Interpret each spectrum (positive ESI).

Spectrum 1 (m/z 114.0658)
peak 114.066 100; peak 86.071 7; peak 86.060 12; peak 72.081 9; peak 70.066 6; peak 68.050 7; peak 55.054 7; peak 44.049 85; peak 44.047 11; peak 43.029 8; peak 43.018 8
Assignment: C4H8N3O+; most likely C4H7N3O as [M+H]+. No structure assigned. (p = 0.95). tR 15.7 min. CE 50.
Chance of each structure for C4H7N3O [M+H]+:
  Creatinine, CN1CC(=O)NC1=N: 0.19
  4-methyl-5,6-dihydro-1,2,4-triazin-3-one, CN1CCN=NC1=O: 0.03
  something else: 0.78
Assigned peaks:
  114.066 = C4H8N3O+ precursor
  86.071 = C3H8N3+ (loss of CO)
  44.049 = C2H6N+ (loss of C2H2N2O)
  43.018 = C2H3O+ (loss of C2H5N3)

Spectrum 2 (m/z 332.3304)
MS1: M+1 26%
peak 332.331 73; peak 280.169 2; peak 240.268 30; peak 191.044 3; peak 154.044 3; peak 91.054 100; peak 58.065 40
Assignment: Benzyl-dimethyl-tetradecylammonium, CCCCCCCCCCCCCC[N+](C)(C)Cc1ccccc1 or a close isomer (C23H42N, [M]+). Class: Benzene and substituted derivatives. (p = 0.96). tR 15.7 min. CE 50.
Chance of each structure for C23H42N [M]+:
  Benzyl-dimethyl-tetradecylammonium, CCCCCCCCCCCCCC[N+](C)(C)Cc1ccccc1: 0.96
  something else: 0.04
Assigned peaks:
  332.331 = C23H42N+ precursor
  240.268 = C16H34N+ (loss of C7H8)
  91.054 = C7H7+
  58.065 = C3H8N+

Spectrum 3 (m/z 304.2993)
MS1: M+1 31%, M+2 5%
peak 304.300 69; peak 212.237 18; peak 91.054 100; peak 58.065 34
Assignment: Benzododecinium, CCCCCCCCCCCC[N+](C)(C)Cc1ccccc1 or a close isomer (C21H38N, [M]+). Class: Benzene and substituted derivatives. (p = 0.97). tR 15.7 min. CE 50.
Chance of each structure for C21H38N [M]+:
  Benzododecinium, CCCCCCCCCCCC[N+](C)(C)Cc1ccccc1: 0.97
  something else: 0.03
Assigned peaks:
  304.300 = C21H38N+ precursor
  212.237 = C14H30N+ (loss of C7H8)
  91.054 = C7H7+
  58.065 = C3H8N+

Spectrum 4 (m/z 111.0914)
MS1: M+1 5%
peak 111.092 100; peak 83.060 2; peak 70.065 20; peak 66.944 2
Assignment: The ion is C6H11N2+. (p = 0.99). tR 15.7 min. CE 50.
Assigned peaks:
  111.092 = C6H11N2+ precursor
  83.060 = C4H7N2+ (loss of C2H4)
  70.065 = C4H8N+ (loss of C2H3N)

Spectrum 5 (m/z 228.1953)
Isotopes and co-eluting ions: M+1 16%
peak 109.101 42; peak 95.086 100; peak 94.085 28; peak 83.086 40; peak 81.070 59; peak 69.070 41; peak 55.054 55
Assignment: The ion is C13H26NO2+. (p = 1.00). tR 15.8 min. CE 50.
Assigned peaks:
  109.101 = C8H13+
  95.086 = C7H11+
  83.086 = C6H11+
  81.070 = C6H9+
  69.070 = C5H9+
  55.054 = C4H7+

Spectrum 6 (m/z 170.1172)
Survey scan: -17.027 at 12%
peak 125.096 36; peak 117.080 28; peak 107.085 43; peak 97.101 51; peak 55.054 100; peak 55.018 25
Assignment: The ion is C9H16NO2+. (p = 1.00). tR 15.8 min. CE 50.
Assigned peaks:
  125.096 = C8H13O+ (loss of CH3NO)
  107.085 = C8H11+ (loss of CH5NO2)
  97.101 = C7H13+ (loss of C2H3NO2)
  55.054 = C4H7+
  55.018 = C3H3O+

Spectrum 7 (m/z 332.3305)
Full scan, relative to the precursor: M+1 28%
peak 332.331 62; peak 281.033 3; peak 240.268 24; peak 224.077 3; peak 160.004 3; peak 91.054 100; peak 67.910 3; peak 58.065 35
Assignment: The ion is C23H42N+. Class: Benzene and substituted derivatives. (p = 1.00). tR 15.8 min. CE 50.
Assigned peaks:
  332.331 = C23H42N+ precursor
  240.268 = C16H34N+ (loss of C7H8)
  91.054 = C7H7+
  58.065 = C3H8N+

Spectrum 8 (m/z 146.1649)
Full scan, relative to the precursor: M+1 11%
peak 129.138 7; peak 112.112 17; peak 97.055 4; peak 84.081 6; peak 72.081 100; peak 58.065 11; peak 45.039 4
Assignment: C7H19N3, seen as [M+H]+. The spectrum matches spermidine, NCCCCNCCCN (MSI level 2). Compound class: Organic nitrogen compounds > Organonitrogen compounds. tR 15.8 min. CE 50.
Assigned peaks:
  129.138 = C7H17N2+ (loss of NH3)
  72.081 = C4H10N+ from *CCCCN
  58.065 = C3H8N+ (loss of C4H12N2)

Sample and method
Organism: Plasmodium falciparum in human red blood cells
Instrument: Thermo Orbitrap Exploris 240
Health: infected
Strain: PfD7-GFP
Time: 8 h
Dose: 41 µM
Material: red blood cells
Sample: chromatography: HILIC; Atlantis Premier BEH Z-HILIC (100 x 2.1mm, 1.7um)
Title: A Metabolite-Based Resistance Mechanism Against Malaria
